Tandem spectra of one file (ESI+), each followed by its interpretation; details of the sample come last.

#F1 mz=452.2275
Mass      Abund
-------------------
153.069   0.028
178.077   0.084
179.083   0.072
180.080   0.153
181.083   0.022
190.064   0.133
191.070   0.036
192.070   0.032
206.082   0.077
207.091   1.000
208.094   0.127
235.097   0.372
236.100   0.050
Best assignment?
[M+H]+ of Valeryl-4-hydroxyvalsartan (C24H29N5O4); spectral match. CC(O)CCC(=O)N(Cc1ccc(-c2ccccc2-c2nn[nH]n2)cc1)C(C(=O)O)C(C)C. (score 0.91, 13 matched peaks). RT 350 s.
Peak assignments: m/z 153.069 C12H9+; m/z 179.083 C14H11+; m/z 180.080 C13H10N+; m/z 190.064 C14H8N+; m/z 206.082 C11H12NO3+; m/z 207.091 C14H11N2+

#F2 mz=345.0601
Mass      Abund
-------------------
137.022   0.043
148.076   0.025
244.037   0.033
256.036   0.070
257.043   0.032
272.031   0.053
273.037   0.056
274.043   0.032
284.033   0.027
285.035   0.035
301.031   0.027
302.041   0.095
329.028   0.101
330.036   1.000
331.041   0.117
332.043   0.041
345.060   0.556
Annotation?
Likely formula C17H12O8 ([M+H]+, ion C17H13O8+). Class: Flavonoids. Confidence 0.97. RT 385 s.
Possible structures for C17H12O8 [M+H]+ (probability): 5,3',4'-Trihydroxy-3-methoxy-6,7-methylenedioxyflavone, COc1c(-c2ccc(O)c(O)c2)oc2cc3c(c(O)c2c1=O)OCO3: 48%; Wharangin, COc1c(-c2ccc(O)c(O)c2)oc2c3c(cc(O)c2c1=O)OCO3: 6%; not listed: 46%
Peak assignments: m/z 137.022 C7H5O3+; m/z 273.037 C14H9O6+ loss of C3H4O2; m/z 329.028 C16H9O8+ loss of CH4; m/z 345.060 C17H13O8+ (precursor)

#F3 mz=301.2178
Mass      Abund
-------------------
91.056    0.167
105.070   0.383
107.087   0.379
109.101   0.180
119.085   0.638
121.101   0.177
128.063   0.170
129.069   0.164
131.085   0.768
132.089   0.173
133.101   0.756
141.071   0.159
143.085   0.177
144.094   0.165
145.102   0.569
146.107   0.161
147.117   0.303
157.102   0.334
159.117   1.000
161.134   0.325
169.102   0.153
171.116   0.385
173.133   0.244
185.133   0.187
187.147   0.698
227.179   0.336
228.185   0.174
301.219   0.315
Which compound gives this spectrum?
Ion formula C20H29O2+; adduct and structure open. Confidence 0.98. RT 419 s.
Peak assignments: m/z 105.070 C8H9+; m/z 109.101 C8H13+; m/z 119.085 C9H11+; m/z 121.101 C9H13+; m/z 129.069 C10H9+; m/z 131.085 C10H11+; m/z 133.101 C10H13+; m/z 141.071 C11H9+; m/z 143.085 C11H11+; m/z 145.102 C11H13+; m/z 147.117 C11H15+; m/z 157.102 C12H13+; m/z 159.117 C12H15+; m/z 161.134 C12H17+; m/z 169.102 C13H13+; m/z 171.116 C13H15+; m/z 173.133 C13H17+; m/z 185.133 C14H17+; m/z 187.147 C14H19+; m/z 227.179 C17H23+ loss of C3H6O2

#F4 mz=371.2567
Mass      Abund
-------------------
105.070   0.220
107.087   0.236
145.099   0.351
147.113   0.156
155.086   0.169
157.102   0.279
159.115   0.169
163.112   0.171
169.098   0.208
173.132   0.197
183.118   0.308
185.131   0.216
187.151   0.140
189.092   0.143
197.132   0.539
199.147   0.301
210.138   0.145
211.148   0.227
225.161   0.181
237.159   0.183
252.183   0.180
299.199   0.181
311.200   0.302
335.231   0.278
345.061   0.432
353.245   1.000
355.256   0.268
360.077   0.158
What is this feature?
Ion formula C24H35O3+; adduct and structure open. Possibly formed in the source. Confidence 0.98. RT 349 s.
Peak assignments: m/z 105.070 C8H9+; m/z 107.087 C8H11+; m/z 155.086 C12H11+; m/z 157.102 C12H13+; m/z 159.115 C12H15+; m/z 163.112 C11H15O+; m/z 173.132 C13H17+; m/z 183.118 C14H15+; m/z 185.131 C14H17+; m/z 189.092 C12H13O2+; m/z 197.132 C15H17+; m/z 199.147 C15H19+; m/z 211.148 C16H19+; m/z 225.161 C17H21+; m/z 299.199 C20H27O2+ loss of C4H8O; m/z 311.200 C21H27O2+ loss of C3H8O; m/z 353.245 C24H33O2+ loss of H2O

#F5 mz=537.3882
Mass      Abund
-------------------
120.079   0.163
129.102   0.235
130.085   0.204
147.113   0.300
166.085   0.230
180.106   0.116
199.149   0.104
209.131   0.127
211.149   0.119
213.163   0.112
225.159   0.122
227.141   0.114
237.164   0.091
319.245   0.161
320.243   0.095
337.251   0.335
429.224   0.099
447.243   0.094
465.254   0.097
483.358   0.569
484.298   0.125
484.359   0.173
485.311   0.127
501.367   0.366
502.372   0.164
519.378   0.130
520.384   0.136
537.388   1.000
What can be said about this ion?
Level 3: C30H52N2O6 | [M+H]+ | Lys-CA or isomer | CC(CCC(=O)NC(CCCCN)C(=O)O)C1CCC2C3C(O)CC4CC(O)CCC4(C)C3CC(O)C12C. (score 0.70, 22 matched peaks). RT 340 s.
Peak assignments: m/z 129.102 C6H13N2O+; m/z 130.085 C6H12NO2+; m/z 147.113 C6H15N2O2+; m/z 199.149 C15H19+; m/z 209.131 C16H17+; m/z 211.149 C16H19+; m/z 213.163 C16H21+; m/z 225.159 C12H21N2O2+; m/z 227.141 C16H19O+; m/z 237.164 C18H21+; m/z 319.245 C17H35O5+; m/z 320.243 C16H34NO5+; m/z 337.251 C19H33N2O3+; m/z 483.358 C30H47N2O3+ loss of 3 H2O; m/z 501.367 C30H49N2O4+ loss of 2 H2O; m/z 519.378 C30H51N2O5+ loss of H2O; m/z 537.388 C30H53N2O6+ (precursor)

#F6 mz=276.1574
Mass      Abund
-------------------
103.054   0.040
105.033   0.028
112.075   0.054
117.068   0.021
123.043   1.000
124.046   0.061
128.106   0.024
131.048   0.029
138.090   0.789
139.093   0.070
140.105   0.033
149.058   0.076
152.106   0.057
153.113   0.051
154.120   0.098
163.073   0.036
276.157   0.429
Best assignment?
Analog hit: Piperanine | O=C(C=CCCc1ccc2c(c1)OCO2)N1CCCCC1 | [M+H]+ | delta -12.0000 | -C. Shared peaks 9, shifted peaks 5. Formula C16H21NO3, [M+H]+. Treat the relationship as a lead only. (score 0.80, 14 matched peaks). RT 324 s.
Peak assignments: m/z 112.075 C6H10NO+; m/z 117.068 C9H9+; m/z 123.043 C7H7O2+; m/z 128.106 C7H14NO+; m/z 131.048 C9H7O+; m/z 138.090 C8H12NO+; m/z 149.058 C9H9O2+; m/z 152.106 C9H14NO+; m/z 163.073 C10H11O2+; m/z 276.157 C16H22NO3+ (precursor)

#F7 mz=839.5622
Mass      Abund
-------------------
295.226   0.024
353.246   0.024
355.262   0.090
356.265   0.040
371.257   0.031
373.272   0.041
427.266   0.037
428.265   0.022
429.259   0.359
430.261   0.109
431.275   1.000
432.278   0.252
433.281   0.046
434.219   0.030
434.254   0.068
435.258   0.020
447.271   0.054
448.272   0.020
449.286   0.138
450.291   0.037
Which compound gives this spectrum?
Ion formula C48H80NaO10+; adduct and structure open. Confidence 1.00. RT 368 s.

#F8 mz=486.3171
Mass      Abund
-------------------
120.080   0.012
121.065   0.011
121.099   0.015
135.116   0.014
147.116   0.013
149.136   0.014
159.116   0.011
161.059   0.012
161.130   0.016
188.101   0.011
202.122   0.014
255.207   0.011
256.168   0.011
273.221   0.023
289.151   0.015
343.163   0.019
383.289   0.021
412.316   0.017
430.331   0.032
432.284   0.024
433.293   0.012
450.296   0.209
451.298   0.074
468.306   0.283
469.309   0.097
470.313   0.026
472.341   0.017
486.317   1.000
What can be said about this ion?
Ion formula C29H44NO5+; adduct and structure open. Confidence 0.97. RT 375 s.
Peak assignments: m/z 120.080 C8H10N+; m/z 135.116 C10H15+; m/z 147.116 C11H15+; m/z 159.116 C12H15+; m/z 161.059 C10H9O2+; m/z 202.122 C13H16NO+; m/z 273.221 C19H29O+; m/z 430.331 C27H44NO3+ loss of C2O2; m/z 433.293 C26H41O5+ loss of C3H3N; m/z 450.296 C29H40NO3+ loss of 2 H2O; m/z 468.306 C29H42NO4+ loss of H2O; m/z 486.317 C29H44NO5+ (precursor)

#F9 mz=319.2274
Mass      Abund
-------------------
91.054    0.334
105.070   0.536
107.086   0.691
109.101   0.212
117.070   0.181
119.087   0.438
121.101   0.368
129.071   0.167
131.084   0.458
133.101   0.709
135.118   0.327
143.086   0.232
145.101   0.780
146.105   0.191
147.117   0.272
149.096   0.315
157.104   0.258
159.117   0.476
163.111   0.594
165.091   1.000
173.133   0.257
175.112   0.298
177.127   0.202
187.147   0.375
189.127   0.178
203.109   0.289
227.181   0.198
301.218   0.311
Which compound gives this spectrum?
Ion formula C20H31O3+; adduct and structure open. Confidence 1.00. RT 419 s.
Possible structures for C20H32O4 [M+H-H2O]+ (probability): Dihydroflexibilide, CC1=CCCC(C)(O)C2CC(CCC3(C)OC3CC1)C(C)C(=O)O2: 6%; C=C1CCC2C(C)(C(=O)O)CCCC2(C)C1CCC(=CCO)CO: 5%; not listed: 89%
Peak assignments: m/z 91.054 C7H7+; m/z 105.070 C8H9+; m/z 107.086 C8H11+; m/z 109.101 C8H13+; m/z 117.070 C9H9+; m/z 119.087 C9H11+; m/z 121.101 C9H13+; m/z 129.071 C10H9+; m/z 131.084 C10H11+; m/z 133.101 C10H13+; m/z 135.118 C10H15+; m/z 143.086 C11H11+; m/z 145.101 C11H13+; m/z 147.117 C11H15+; m/z 149.096 C10H13O+; m/z 159.117 C12H15+; m/z 163.111 C11H15O+; m/z 165.091 C10H13O2+; m/z 173.133 C13H17+; m/z 175.112 C12H15O+; m/z 177.127 C12H17O+; m/z 187.147 C14H19+; m/z 189.127 C13H17O+; m/z 227.181 C17H23+ loss of C3H8O3; m/z 301.218 C20H29O2+ loss of H2O

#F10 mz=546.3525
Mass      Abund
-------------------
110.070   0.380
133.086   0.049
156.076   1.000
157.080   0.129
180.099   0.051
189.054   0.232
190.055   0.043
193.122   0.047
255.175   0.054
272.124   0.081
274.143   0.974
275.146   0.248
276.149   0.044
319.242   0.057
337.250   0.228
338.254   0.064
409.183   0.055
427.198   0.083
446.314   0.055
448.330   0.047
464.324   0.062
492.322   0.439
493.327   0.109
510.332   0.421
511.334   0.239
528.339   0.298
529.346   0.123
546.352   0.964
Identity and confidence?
Formula C30H47N3O6, ion [M+H]+. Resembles His-CA (CC(CCC(=O)NC(Cc1c[nH]cn1)C(=O)O)C1CCC2C3C(O)CC4CC(O)CCC4(C)C3CC(O)C12C) but not peak for peak; possibly an isomer. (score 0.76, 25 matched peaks). RT 337 s.
Peak assignments: m/z 110.070 C5H8N3+; m/z 156.076 C6H10N3O2+; m/z 255.175 C18H23O+; m/z 319.242 C24H31+; m/z 446.314 C29H40N3O+; m/z 448.330 C29H42N3O+ loss of CH6O5; m/z 464.324 C29H42N3O2+ loss of CH6O4; m/z 492.322 C30H42N3O3+ loss of 3 H2O; m/z 510.332 C30H44N3O4+ loss of 2 H2O; m/z 528.339 C30H46N3O5+ loss of H2O; m/z 546.352 C30H48N3O6+ (precursor)

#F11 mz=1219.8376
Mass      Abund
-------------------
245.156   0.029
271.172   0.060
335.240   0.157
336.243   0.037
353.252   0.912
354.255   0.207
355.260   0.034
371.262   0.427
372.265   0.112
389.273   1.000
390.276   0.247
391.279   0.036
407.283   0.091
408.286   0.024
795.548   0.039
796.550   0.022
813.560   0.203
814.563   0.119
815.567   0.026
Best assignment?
Unassigned. RT 394 s.

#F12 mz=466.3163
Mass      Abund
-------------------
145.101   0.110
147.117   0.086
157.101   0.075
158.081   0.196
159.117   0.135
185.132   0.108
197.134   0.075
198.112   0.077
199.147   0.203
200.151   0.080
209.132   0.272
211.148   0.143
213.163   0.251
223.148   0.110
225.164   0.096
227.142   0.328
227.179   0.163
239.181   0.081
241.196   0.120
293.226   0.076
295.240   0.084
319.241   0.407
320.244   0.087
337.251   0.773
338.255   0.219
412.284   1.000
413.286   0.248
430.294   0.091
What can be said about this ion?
Neutral formula C26H43NO6 ([M+H]+); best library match glycocholic acid, SMILES OC1CCC2(C)C(C1)CC(O)C1C2CC(O)C2(C)C(C(C)CCC(=O)NCC(=O)O)CCC12. Regioisomers cannot be ruled out by MS2. RT 384 s.
Peak assignments: m/z 145.101 C11H13+; m/z 147.117 C11H15+; m/z 157.101 C12H13+; m/z 158.081 C7H12NO3+ (*C(C)CCC(=O)NCC(=O)O); m/z 159.117 C12H15+; m/z 185.132 C14H17+; m/z 197.134 C15H17+; m/z 199.147 C15H19+; m/z 209.132 C16H17+; m/z 211.148 C16H19+; m/z 213.163 C16H21+; m/z 223.148 C17H19+; m/z 225.164 C17H21+; m/z 227.142 C16H19O+; m/z 227.179 C17H23+; m/z 239.181 C18H23+; m/z 241.196 C18H25+; m/z 319.241 C24H31+; m/z 337.251 C24H33O+; m/z 412.284 C26H38NO3+ loss of 3 H2O

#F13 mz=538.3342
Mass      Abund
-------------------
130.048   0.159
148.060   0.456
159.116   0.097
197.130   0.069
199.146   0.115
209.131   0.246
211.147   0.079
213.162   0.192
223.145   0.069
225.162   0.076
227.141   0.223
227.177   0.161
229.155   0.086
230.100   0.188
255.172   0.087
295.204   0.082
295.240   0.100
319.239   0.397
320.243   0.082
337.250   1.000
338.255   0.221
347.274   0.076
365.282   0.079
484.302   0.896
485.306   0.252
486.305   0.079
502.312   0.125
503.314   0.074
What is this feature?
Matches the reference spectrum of Glu-CA. Formula C29H47NO8, ion [M+H]+, structure CC(CCC(=O)NC(CCC(=O)O)C(=O)O)C1CCC2C3C(O)CC4CC(O)CCC4(C)C3CC(O)C12C. RT 378 s.
Peak assignments: m/z 130.048 C5H8NO3+; m/z 148.060 C5H10NO4+ (*NC(CCC(=O)O)C(=O)O); m/z 159.116 C12H15+; m/z 199.146 C15H19+; m/z 209.131 C16H17+; m/z 211.147 C16H19+; m/z 213.162 C16H21+; m/z 223.145 C17H19+; m/z 225.162 C17H21+; m/z 227.141 C16H19O+; m/z 227.177 C17H23+; m/z 230.100 C10H16NO5+ (*C(C)CCC(=O)NC(CCC(=O)O)C(=O)O); m/z 255.172 C18H23O+; m/z 295.204 C21H27O+; m/z 295.240 C22H31+; m/z 484.302 C29H42NO5+ loss of 3 H2O; m/z 502.312 C29H44NO6+ loss of 2 H2O

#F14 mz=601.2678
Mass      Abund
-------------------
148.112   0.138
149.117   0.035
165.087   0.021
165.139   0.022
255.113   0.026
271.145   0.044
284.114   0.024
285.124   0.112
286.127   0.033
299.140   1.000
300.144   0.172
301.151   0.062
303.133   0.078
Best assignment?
Ion formula C33H37N4O7+; adduct and structure open. Class: Tetrapyrroles and derivatives. Confidence 0.95. RT 420 s.
Peak assignments: m/z 148.112 C10H14N+; m/z 303.133 C16H19N2O4+

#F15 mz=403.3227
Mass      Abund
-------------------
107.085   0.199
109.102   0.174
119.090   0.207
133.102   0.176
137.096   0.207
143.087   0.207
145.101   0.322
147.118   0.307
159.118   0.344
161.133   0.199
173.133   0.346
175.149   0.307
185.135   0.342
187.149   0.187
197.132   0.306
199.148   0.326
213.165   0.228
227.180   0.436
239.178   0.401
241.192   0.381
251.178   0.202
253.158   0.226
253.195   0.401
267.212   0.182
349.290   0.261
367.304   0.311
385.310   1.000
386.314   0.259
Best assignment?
Tentative composition C26H43O3+. Class: Steroids and steroid derivatives. Confidence 0.80. RT 415 s.
Peak assignments: m/z 107.085 C8H11+; m/z 109.102 C8H13+; m/z 133.102 C10H13+; m/z 137.096 C9H13O+; m/z 145.101 C11H13+; m/z 147.118 C11H15+; m/z 159.118 C12H15+; m/z 161.133 C12H17+; m/z 173.133 C13H17+; m/z 175.149 C13H19+; m/z 187.149 C14H19+; m/z 197.132 C15H17+; m/z 199.148 C15H19+; m/z 213.165 C16H21+; m/z 227.180 C17H23+; m/z 241.192 C18H25+; m/z 349.290 C26H37+ loss of 3 H2O; m/z 385.310 C26H41O2+ loss of H2O

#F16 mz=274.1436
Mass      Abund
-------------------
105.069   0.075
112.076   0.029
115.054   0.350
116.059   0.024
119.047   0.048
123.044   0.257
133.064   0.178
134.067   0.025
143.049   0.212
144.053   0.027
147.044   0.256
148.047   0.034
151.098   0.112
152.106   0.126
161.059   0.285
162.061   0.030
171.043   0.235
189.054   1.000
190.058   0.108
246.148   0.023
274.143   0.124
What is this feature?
Ion formula C16H20NO3+; adduct and structure open. Confidence 1.00. RT 337 s.
Peak assignments: m/z 105.069 C8H9+; m/z 115.054 C9H7+; m/z 119.047 C8H7O+; m/z 123.044 C7H7O2+; m/z 133.064 C9H9O+; m/z 143.049 C10H7O+; m/z 147.044 C9H7O2+; m/z 152.106 C9H14NO+; m/z 161.059 C10H9O2+; m/z 171.043 C11H7O2+; m/z 189.054 C11H9O3+ loss of C5H11N; m/z 274.143 C16H20NO3+ (precursor)

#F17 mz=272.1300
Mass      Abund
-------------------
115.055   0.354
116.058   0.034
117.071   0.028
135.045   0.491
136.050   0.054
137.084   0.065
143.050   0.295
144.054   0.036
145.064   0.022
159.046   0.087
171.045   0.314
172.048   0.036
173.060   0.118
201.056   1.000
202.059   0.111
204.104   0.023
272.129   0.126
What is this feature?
C16H17NO3, seen as [M+H]+. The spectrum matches Piperyline, O=C(C=CC=Cc1ccc2c(c1)OCO2)N1CCCC1 (MSI level 2). Stereochemistry is not determined. RT 409 s.
Peak assignments: m/z 115.055 C9H7+; m/z 117.071 C9H9+; m/z 135.045 C8H7O2+; m/z 143.050 C10H7O+; m/z 145.064 C10H9O+; m/z 171.045 C11H7O2+; m/z 173.060 C11H9O2+ (*C=CC=Cc1ccc2c(c1)OCO2); m/z 272.129 C16H18NO3+ (precursor)

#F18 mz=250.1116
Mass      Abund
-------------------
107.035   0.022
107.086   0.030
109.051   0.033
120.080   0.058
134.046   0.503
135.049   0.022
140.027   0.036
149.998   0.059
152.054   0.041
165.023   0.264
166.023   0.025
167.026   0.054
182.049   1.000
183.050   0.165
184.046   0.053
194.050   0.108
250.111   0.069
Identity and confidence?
Likely formula C11H15N5S ([M+H]+, ion C11H16N5S+). Confidence 0.96. RT 344 s.
Possible structures for C11H15N5S [M+H]+ (probability): N-(3-methylbut-2-enyl)-2-methylsulfanyl-7H-purin-6-amine, CSc1nc(NCC=C(C)C)c2[nH]cnc2n1: 34%; not listed: 66%
Peak assignments: m/z 120.080 C8H10N+; m/z 134.046 C5H4N5+; m/z 152.054 C8H10NS+ loss of C3H6N4; m/z 165.023 C6H5N4S+ loss of C5H11N; m/z 182.049 C6H8N5S+ loss of C5H8; m/z 194.050 C7H8N5S+ loss of C4H8; m/z 250.111 C11H16N5S+ (precursor)

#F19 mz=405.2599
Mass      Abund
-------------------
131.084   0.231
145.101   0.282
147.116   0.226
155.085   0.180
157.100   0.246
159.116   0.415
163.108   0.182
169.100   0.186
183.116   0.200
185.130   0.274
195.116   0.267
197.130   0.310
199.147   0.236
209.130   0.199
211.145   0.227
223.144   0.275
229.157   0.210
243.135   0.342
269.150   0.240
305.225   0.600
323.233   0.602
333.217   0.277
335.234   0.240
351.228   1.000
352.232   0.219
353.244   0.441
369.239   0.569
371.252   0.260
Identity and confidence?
[M+H]+ of C24H36O5. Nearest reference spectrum 3a-7,12-diketo-cholanic-acid, CC(CCC(=O)O)C1CCC2C3C(=O)CC4CC(O)CCC4(C)C3CC(=O)C12C; the fit is partial, so an isomer is as likely. RT 372 s.
Peak assignments: m/z 145.101 C11H13+; m/z 147.116 C11H15+; m/z 157.100 C12H13+; m/z 159.116 C12H15+; m/z 169.100 C13H13+; m/z 183.116 C14H15+; m/z 185.130 C14H17+; m/z 195.116 C15H15+; m/z 197.130 C15H17+; m/z 199.147 C15H19+; m/z 209.130 C16H17+; m/z 229.157 C16H21O+; m/z 243.135 C16H19O2+; m/z 305.225 C23H29+; m/z 323.233 C23H31O+ loss of CH6O4; m/z 333.217 C24H29O+ loss of H8O4; m/z 351.228 C24H31O2+ loss of 3 H2O; m/z 369.239 C24H33O3+ loss of 2 H2O

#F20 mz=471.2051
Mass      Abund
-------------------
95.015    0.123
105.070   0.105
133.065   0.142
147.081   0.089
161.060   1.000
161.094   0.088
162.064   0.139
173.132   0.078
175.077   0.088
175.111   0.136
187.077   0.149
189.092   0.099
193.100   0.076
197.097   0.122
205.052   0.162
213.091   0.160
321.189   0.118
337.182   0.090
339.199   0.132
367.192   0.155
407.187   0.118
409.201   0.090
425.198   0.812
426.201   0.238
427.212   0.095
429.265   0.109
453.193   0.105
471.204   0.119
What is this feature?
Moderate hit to Limonin, CC1(C)OC2CC(=O)OCC23C1CC(=O)C1(C)C3CCC2(C)C(c3ccoc3)OC(=O)C3OC321; C26H30O8 as [M+H]+. The formula is firmer than the structure. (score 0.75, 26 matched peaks). RT 406 s.
Peak assignments: m/z 105.070 C8H9+; m/z 133.065 C9H9O+; m/z 147.081 C10H11O+; m/z 161.060 C10H9O2+; m/z 161.094 C11H13O+; m/z 187.077 C12H11O2+; m/z 197.097 C14H13O+; m/z 213.091 C14H13O2+; m/z 367.192 C23H27O4+; m/z 407.187 C25H27O5+ loss of CH2O2 + H2O; m/z 409.201 C25H29O5+ loss of CH2O3; m/z 425.198 C25H29O6+ loss of CH2O2; m/z 427.212 C25H31O6+ loss of CO2; m/z 453.193 C26H29O7+ loss of H2O; m/z 471.204 C26H31O8+ (precursor)

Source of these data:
The study covers: Homo sapiens, Rattus norvegicus
Instrument: maXis
Preparation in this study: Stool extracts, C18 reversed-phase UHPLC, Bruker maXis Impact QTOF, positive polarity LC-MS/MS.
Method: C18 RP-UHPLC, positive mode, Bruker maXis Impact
Material: stool
Project: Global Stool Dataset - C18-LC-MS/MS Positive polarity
